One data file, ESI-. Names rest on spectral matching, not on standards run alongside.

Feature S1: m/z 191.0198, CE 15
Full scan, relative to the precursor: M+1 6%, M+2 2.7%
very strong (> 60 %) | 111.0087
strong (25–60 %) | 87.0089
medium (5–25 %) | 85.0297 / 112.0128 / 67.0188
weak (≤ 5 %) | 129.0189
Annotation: Putatively Citric acid (C6H8O7, [M-H]-): O=C(O)CC(O)(CC(=O)O)C(=O)O. Retention 0.8 min.
Annotated peaks: 129.0189 C5H5O4- | 111.0087 C5H3O3- | 87.0089 C3H3O3- | 85.0297 C4H5O2- | 67.0188 C4H3O-

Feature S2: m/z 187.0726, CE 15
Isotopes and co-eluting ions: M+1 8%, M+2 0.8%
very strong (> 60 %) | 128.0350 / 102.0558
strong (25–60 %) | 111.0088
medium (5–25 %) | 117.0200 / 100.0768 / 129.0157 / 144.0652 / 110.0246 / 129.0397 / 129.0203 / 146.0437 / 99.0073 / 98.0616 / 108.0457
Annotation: C7H11N2O4-; most likely C7H12N2O4 as [M-H]-. No structure assigned. Likely class: Carboxylic acids and derivatives. Retention 0.8 min.
Possible structures for C7H12N2O4 [M-H]- (probability): 2-(1-aminoethenylamino)pentanedioic acid, C=C(N)NC(CCC(=O)O)C(=O)O: 0.19 | Aceglutamide, CC(=O)NC(CCC(N)=O)C(=O)O: 0.05 | 2-(methyliminomethylamino)pentanedioic acid, CN=CNC(CCC(=O)O)C(=O)O: 0.05 | not listed: 0.71
Annotated peaks: 129.0203 C5H5O4- | 128.0350 C5H6NO3- | 117.0200 C4H5O4- | 111.0088 C5H3O3- | 110.0246 C5H4NO2- | 108.0457 C6H6NO- | 102.0558 C4H8NO2- | 100.0768 C5H10NO- | 99.0073 C4H3O3- | 98.0616 C5H8NO-

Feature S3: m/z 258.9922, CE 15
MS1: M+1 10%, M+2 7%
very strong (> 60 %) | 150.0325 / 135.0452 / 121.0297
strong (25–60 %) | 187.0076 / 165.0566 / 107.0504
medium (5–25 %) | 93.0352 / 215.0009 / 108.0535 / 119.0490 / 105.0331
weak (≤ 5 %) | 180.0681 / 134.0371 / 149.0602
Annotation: C9H7O7S-; most likely C9H8O7S as [M-H]-. No structure assigned. Retention 1.1 min.
Possible structures for C9H8O7S [M-H]- (probability): 2-oxo-3-[4-(sulfooxy)phenyl]propanoic acid, O=C(O)C(=O)Cc1ccc(OS(=O)(=O)O)cc1: 0.11 | not listed: 0.89
Annotated peaks: 215.0009 C8H7O5S- | 187.0076 C7H7O4S- | 135.0452 C8H7O2- | 121.0297 C7H5O2- | 119.0490 C8H7O- | 107.0504 C7H7O- | 93.0352 C6H5O-

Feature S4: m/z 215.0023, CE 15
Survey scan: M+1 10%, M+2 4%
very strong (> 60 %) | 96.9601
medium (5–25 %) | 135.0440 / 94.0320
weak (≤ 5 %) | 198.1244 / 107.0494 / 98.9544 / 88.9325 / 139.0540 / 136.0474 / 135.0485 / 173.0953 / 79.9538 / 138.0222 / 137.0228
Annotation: C8H7O5S-; most likely C8H8O5S as [M-H]-. No structure assigned. Retention 1.3 min.
Annotated peaks: 135.0440 C8H7O2- | 96.9601 HO4S-

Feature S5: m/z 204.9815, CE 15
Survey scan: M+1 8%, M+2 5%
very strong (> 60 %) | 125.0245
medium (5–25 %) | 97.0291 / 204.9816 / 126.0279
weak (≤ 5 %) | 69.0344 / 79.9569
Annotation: C6H5O6S-; most likely C6H6O6S as [M-H]-. No structure assigned. Retention 1.3 min.
Possible structures for C6H6O6S [M-H]- (probability): Pyrogallol-2-O-sulfate, O=S(=O)(O)Oc1c(O)cccc1O: 0.06 | 4-hydroxycatechol sulfate, O=S(=O)(O)Oc1cc(O)ccc1O: 0.06 | Pyrogallol-1-O-sulphate, O=S(=O)(O)Oc1cccc(O)c1O: 0.04 | (3,4-dihydroxyphenyl) hydrogen sulfate, O=S(=O)(O)Oc1ccc(O)c(O)c1 (in silico): 0.04 | not listed: 0.80
Annotated peaks: 204.9816 C6H5O6S- (precursor) | 125.0245 C6H5O3- | 97.0291 C5H5O2-

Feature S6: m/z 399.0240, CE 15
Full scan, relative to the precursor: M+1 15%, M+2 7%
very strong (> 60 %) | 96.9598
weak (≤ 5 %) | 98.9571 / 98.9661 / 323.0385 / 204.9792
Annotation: Ion formula C12H15O13S-; adduct and structure open. Another ion of the same compound would help confirm this. Retention 1.4 min.
Annotated peaks: 96.9598 HO4S-

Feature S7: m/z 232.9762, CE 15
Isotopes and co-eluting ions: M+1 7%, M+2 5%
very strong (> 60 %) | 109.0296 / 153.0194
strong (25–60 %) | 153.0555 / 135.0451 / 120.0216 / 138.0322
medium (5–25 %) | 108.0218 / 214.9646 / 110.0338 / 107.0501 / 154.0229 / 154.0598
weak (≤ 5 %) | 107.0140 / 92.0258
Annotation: C7H5O7S-; most likely C7H6O7S as [M-H]-. No structure assigned. Likely class: Organic sulfuric acids and derivatives. Retention 1.8 min.
Annotated peaks: 153.0194 C7H5O4- | 109.0296 C6H5O2-

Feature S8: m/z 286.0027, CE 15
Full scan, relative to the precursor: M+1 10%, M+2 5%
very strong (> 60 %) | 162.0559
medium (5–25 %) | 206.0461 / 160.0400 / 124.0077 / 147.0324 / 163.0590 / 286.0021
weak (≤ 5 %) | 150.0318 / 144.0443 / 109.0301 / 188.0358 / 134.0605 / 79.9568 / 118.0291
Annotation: Ion formula C10H8NO7S-; adduct and structure open. Retention 2.0 min.
Possible structures for C10H9NO7S [M-H]- (probability): O=C(O)CC1C(=O)Nc2ccc(OS(=O)(=O)O)cc21 (in silico): 0.14 | not listed: 0.86
Annotated peaks: 286.0021 C10H8NO7S- (precursor) | 206.0461 C10H8NO4- | 188.0358 C10H6NO3- | 162.0559 C9H8NO2- | 160.0400 C9H6NO2- | 144.0443 C9H6NO- | 134.0605 C8H8NO- | 109.0301 C6H5O2-

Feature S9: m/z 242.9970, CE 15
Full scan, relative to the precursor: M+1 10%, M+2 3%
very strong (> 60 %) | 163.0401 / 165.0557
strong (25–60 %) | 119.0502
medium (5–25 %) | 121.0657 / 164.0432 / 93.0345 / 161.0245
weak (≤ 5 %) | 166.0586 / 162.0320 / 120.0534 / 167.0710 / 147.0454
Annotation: C9H7O6S-; most likely C9H8O6S as [M-H]-. No structure assigned. Retention 2.1 min.
Possible structures for C9H8O6S [M-H]- (probability): 3-Hydroxycinnamate sulfate, O=C(O)C=Cc1cccc(OS(=O)(=O)O)c1: 0.11 | not listed: 0.89
Annotated peaks: 163.0401 C9H7O3- | 161.0245 C9H5O3- | 119.0502 C8H7O- | 93.0345 C6H5O-

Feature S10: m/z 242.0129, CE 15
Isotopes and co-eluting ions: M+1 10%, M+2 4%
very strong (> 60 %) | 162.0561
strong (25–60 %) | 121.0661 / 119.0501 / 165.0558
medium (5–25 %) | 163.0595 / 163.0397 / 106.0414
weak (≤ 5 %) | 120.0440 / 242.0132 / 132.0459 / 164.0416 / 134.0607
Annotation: C9H8NO5S-; most likely C9H9NO5S as [M-H]-. No structure assigned. Likely class: Organic sulfuric acids and derivatives. Retention 2.4 min.
Annotated peaks: 242.0132 C9H8NO5S- (precursor) | 163.0397 C9H7O3- | 162.0561 C9H8NO2- | 119.0501 C8H7O-

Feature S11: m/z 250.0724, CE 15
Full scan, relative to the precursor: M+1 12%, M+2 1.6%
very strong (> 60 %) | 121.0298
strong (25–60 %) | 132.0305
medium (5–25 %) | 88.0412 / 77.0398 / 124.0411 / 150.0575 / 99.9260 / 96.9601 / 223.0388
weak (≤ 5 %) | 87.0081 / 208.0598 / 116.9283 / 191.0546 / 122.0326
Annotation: Best ion formula, uncertain: C12H12NO5-. Retention 2.4 min.
Annotated peaks: 208.0598 C10H10NO4- | 150.0575 C8H8NO2- | 132.0305 C4H6NO4- | 124.0411 C6H6NO2- | 121.0298 C7H5O2- | 88.0412 C3H6NO2- | 87.0081 C3H3O3- | 77.0398 C6H5-

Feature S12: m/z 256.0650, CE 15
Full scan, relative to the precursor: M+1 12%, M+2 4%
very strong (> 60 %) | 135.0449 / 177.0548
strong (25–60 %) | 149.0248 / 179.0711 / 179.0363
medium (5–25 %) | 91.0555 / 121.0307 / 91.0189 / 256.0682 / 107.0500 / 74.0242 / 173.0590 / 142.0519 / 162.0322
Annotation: Best formula C11H15NO4S as [M-H]-; not identified further. Retention 2.6 min.
Annotated peaks: 179.0711 C10H11O3- | 179.0363 C9H7O4- | 177.0548 C10H9O3- | 149.0248 C8H5O3- | 142.0519 C6H8NO3- | 135.0449 C8H7O2- | 121.0307 C7H5O2- | 107.0500 C7H7O- | 91.0555 C7H7- | 74.0242 C2H4NO2-

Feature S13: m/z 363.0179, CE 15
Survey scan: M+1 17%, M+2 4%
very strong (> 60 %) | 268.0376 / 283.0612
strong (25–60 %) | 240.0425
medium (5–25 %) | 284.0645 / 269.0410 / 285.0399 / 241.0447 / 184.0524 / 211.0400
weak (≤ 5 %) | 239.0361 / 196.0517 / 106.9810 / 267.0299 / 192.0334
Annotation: C16H11O8S-; most likely C16H12O8S as [M-H]-. No structure assigned. Retention 3.2 min.
Annotated peaks: 285.0399 C15H9O6- | 283.0612 C16H11O5- | 211.0400 C13H7O3-

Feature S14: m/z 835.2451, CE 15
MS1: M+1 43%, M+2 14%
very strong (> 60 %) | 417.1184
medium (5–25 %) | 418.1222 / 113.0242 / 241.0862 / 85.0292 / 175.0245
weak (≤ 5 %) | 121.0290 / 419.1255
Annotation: Ion formula C42H43O18-; adduct and structure open. Retention 3.2 min.
Annotated peaks: 417.1184 C21H21O9- | 241.0862 C15H13O3- | 175.0245 C6H7O6- | 121.0290 C7H5O2- | 113.0242 C5H5O3- | 85.0292 C4H5O2-

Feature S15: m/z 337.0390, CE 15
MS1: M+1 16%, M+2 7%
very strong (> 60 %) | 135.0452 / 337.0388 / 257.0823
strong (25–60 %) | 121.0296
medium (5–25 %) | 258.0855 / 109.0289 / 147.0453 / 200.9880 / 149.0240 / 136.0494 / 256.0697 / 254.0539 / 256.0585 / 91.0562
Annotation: C15H13O7S-; most likely C15H14O7S as [M-H]-. No structure assigned. Retention 3.4 min.
Annotated peaks: 337.0388 C15H13O7S- (precursor) | 257.0823 C15H13O4- | 200.9880 C7H5O5S- | 149.0240 C8H5O3- | 147.0453 C9H7O2- | 135.0452 C8H7O2- | 121.0296 C7H5O2- | 109.0289 C6H5O2- | 91.0562 C7H7-

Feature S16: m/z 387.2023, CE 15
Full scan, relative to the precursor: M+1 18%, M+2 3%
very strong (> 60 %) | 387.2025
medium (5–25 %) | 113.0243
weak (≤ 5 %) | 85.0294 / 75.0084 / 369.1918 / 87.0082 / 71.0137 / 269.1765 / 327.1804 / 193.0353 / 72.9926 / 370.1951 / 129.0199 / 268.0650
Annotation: Ion formula C19H31O8-; adduct and structure open. Retention 3.4 min.
Annotated peaks: 387.2025 C19H31O8- (precursor) | 369.1918 C19H29O7- | 327.1804 C17H27O6- | 269.1765 C15H25O4- | 193.0353 C6H9O7- | 129.0199 C5H5O4- | 113.0243 C5H5O3- | 87.0082 C3H3O3- | 85.0294 C4H5O2- | 75.0084 C2H3O3- | 72.9926 C2HO3- | 71.0137 C3H3O2-

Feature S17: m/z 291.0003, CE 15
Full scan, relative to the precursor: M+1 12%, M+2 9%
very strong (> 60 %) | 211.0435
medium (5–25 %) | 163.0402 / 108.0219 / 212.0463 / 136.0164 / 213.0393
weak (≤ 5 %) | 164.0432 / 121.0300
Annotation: C10H11O6S2-; most likely C10H12O6S2 as [M-H]-. No structure assigned. Retention 3.5 min.
Possible structures for C10H12O6S2 [M-H]- (probability): CSCCC(=O)c1ccc(O)c(OS(=O)(=O)O)c1 (in silico): 0.14 | CSCCC(=O)c1ccc(OS(=O)(=O)O)c(O)c1 (in silico): 0.06 | not listed: 0.80
Annotated peaks: 213.0393 C9H9O6- | 211.0435 C10H11O3S- | 163.0402 C9H7O3-

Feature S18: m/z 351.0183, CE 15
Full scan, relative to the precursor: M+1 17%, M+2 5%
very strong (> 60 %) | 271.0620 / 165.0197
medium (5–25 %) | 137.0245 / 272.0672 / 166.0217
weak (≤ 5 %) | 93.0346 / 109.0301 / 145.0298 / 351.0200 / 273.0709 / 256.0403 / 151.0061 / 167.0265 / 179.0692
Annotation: C15H11O8S-; most likely C15H12O8S as [M-H]-. No structure assigned. Retention 4.1 min.
Possible structures for C15H12O8S [M-H]- (probability): O=C1c2c(O)cc(O)cc2OCC1c1ccc(OS(=O)(=O)O)cc1 (in silico): 0.09 | O=C1c2c(O)cc(OS(=O)(=O)O)cc2OCC1c1ccc(O)cc1 (in silico): 0.05 | not listed: 0.86
Annotated peaks: 351.0200 C15H11O8S- (precursor) | 271.0620 C15H11O5- | 165.0197 C8H5O4- | 137.0245 C7H5O3- | 109.0301 C6H5O2- | 93.0346 C6H5O-

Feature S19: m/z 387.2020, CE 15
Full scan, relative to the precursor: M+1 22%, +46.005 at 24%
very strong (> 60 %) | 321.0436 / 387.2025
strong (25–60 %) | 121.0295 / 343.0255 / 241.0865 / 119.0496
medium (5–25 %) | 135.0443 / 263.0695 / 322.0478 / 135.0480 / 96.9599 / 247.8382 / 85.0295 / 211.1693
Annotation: Unassigned. Retention 4.7 min.

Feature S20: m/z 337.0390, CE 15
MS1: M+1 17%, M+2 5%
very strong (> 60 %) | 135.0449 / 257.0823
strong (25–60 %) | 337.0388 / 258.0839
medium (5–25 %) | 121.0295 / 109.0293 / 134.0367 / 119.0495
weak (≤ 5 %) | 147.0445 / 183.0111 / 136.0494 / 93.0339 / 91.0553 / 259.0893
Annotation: C15H13O7S-; most likely C15H14O7S as [M-H]-. No structure assigned. Retention 4.9 min.
Annotated peaks: 337.0388 C15H13O7S- (precursor) | 257.0823 C15H13O4- | 183.0111 C8H7O3S- | 147.0445 C9H7O2- | 135.0449 C8H7O2- | 121.0295 C7H5O2- | 119.0495 C8H7O- | 109.0293 C6H5O2-

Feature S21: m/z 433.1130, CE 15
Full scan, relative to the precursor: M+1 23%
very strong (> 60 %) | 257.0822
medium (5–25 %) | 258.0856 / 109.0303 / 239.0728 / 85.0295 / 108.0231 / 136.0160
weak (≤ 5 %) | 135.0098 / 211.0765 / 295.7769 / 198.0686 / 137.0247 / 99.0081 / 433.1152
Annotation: C21H21O10-; most likely C21H22O10 as [M-H]-. No structure assigned. Retention 5.2 min.
Annotated peaks: 433.1152 C21H21O10- (precursor) | 257.0822 C15H13O4- | 239.0728 C15H11O3- | 109.0303 C6H5O2- | 85.0295 C4H5O2-

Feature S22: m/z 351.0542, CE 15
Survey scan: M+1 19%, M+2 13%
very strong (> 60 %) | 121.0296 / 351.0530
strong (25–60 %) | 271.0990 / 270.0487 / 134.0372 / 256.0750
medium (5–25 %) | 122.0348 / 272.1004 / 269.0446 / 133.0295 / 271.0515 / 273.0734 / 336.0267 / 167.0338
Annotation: C16H15O7S-; most likely C16H16O7S as [M-H]-. No structure assigned. Retention 5.5 min.
Annotated peaks: 351.0530 C16H15O7S- (precursor) | 271.0990 C16H15O4- | 269.0446 C15H9O5- | 167.0338 C8H7O4- | 133.0295 C8H5O2- | 121.0296 C7H5O2-

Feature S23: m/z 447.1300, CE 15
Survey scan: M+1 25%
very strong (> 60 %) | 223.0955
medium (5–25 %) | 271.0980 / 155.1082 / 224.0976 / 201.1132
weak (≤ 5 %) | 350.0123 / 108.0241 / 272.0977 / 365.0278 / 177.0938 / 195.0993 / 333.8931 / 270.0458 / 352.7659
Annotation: No annotation. Retention 5.6 min.

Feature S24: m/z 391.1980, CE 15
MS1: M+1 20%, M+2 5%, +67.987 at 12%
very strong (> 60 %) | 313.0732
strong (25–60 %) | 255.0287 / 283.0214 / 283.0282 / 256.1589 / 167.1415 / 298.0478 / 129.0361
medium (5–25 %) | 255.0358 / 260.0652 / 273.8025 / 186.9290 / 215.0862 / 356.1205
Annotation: Not annotated. Retention 5.7 min.

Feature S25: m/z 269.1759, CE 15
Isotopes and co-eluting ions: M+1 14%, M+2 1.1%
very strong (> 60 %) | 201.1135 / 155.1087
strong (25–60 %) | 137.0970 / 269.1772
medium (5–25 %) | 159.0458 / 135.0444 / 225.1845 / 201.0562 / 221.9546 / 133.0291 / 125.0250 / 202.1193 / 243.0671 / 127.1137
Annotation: Ion formula C15H25O4-; adduct and structure open. Retention 5.8 min.
Annotated peaks: 269.1772 C15H25O4- (precursor) | 225.1845 C14H25O2- | 201.1135 C10H17O4- | 155.1087 C9H15O2- | 137.0970 C9H13O- | 135.0444 C8H7O2- | 133.0291 C8H5O2- | 127.1137 C8H15O- | 125.0250 C6H5O3-

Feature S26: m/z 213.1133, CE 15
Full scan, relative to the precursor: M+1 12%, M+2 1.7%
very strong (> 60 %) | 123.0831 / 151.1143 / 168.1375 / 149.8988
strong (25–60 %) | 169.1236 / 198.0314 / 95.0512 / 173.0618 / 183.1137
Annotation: Ion formula C11H17O4-; adduct and structure open. Retention 6.1 min.
Annotated peaks: 169.1236 C10H17O2- | 151.1143 C10H15O- | 123.0831 C8H11O- | 95.0512 C6H7O-

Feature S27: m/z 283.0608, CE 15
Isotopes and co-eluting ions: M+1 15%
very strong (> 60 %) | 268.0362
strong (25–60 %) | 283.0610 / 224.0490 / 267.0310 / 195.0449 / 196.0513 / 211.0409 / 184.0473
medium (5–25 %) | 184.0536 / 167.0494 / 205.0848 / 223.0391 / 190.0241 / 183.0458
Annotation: Ion formula C16H11O5-; adduct and structure open. Retention 6.4 min.
Annotated peaks: 283.0610 C16H11O5- (precursor) | 211.0409 C13H7O3- | 195.0449 C13H7O2- | 183.0458 C12H7O2- | 167.0494 C12H7O-

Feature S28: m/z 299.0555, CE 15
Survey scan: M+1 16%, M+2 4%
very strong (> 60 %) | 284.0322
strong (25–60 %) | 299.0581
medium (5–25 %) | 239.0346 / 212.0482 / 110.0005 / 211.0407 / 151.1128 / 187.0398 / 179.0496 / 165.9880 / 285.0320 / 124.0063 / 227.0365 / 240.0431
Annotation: Ion formula C16H11O6-; adduct and structure open. Retention 6.5 min.
Annotated peaks: 299.0581 C16H11O6- (precursor) | 227.0365 C13H7O4- | 211.0407 C13H7O3- | 187.0398 C11H7O3- | 179.0496 C13H7O-

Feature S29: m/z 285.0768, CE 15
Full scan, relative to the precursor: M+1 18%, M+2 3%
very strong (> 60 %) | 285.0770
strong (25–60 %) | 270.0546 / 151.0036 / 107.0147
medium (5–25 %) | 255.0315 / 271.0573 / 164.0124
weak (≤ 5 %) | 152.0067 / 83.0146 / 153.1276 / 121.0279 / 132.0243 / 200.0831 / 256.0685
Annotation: C16H13O5-; most likely C16H14O5 as [M-H]-. No structure assigned. Retention 7.1 min.
Annotated peaks: 285.0770 C16H13O5- (precursor) | 83.0146 C4H3O2-

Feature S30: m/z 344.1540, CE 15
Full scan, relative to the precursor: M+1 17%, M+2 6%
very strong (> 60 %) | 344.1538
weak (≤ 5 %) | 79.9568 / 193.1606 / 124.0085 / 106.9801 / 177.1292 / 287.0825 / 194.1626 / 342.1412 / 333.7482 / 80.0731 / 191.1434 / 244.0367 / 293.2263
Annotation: C16H26NO5S-; most likely C16H27NO5S as [M-H]-. No structure assigned. Retention 7.9 min.
Annotated peaks: 344.1538 C16H26NO5S- (precursor) | 193.1606 C13H21O- | 191.1434 C13H19O- | 177.1292 C12H17O- | 124.0085 C2H6NO3S- | 106.9801 C2H3O3S-

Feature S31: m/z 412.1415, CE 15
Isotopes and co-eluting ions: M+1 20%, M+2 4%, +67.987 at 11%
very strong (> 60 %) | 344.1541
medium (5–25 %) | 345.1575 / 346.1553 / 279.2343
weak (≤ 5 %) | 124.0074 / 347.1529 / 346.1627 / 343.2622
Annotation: C17H27NNaO7S-; most likely C16H27NO5S as [M-H+HCOONa]-. No structure assigned. Another ion of the same compound would help confirm this. Retention 8.1 min.
Annotated peaks: 124.0074 C2H6NO3S-

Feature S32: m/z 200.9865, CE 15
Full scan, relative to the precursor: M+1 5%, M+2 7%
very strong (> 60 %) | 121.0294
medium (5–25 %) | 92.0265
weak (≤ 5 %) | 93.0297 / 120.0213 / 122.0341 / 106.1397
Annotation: Best ion formula, uncertain: C7H5O5S-. Retention 8.5 min.
Annotated peaks: 121.0294 C7H5O2-

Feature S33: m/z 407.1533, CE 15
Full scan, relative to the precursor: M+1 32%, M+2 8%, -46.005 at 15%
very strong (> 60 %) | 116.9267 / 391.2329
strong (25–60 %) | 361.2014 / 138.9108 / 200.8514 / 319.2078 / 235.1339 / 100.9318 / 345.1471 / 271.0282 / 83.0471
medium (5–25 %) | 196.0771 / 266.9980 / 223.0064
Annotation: Unassigned. Retention 9.6 min.

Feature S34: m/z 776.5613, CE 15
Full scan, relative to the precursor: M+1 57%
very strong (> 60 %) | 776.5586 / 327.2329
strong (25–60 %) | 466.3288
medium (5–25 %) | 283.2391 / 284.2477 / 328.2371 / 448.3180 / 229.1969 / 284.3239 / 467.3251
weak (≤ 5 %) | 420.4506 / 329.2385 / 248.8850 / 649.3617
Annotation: Ion formula C45H79NO7P-; adduct and structure open. Likely class: Glycerophospholipids. Retention 11.4 min.
Annotated peaks: 776.5586 C45H79NO7P- (precursor) | 448.3180 C23H47NO5P- | 229.1969 C17H25-

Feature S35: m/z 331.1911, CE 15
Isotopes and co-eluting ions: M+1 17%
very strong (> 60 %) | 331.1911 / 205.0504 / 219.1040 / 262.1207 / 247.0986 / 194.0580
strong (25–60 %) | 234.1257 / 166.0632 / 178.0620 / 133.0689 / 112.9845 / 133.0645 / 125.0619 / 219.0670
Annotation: Best ion formula, uncertain: C20H27O4-. Retention 12.1 min.
Possible structures for C20H28O4 [M-H]- (probability): Hulupone, CC(C)=CCC1(CC=C(C)C)C(=O)C(O)=C(C(=O)CC(C)C)C1=O: 0.19 | CC(C)=CCC1(CC=C(C)C)C(=O)C(=O)C(C(=O)CC(C)C)C1=O: 0.16 | Humulinic acid, TMS, CCC(C)C(=O)C1C(=O)C(=O)C(CC=C(C)C)(CC=C(C)C)C1=O: 0.05 | not listed: 0.60
Annotated peaks: 331.1911 C20H27O4- (precursor) | 247.0986 C14H15O4- | 219.1040 C13H15O3- | 219.0670 C12H11O4- | 205.0504 C11H9O4- | 133.0645 C9H9O- | 125.0619 C7H9O2-

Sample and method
Acquired on: Waters SYNAPT G2-S
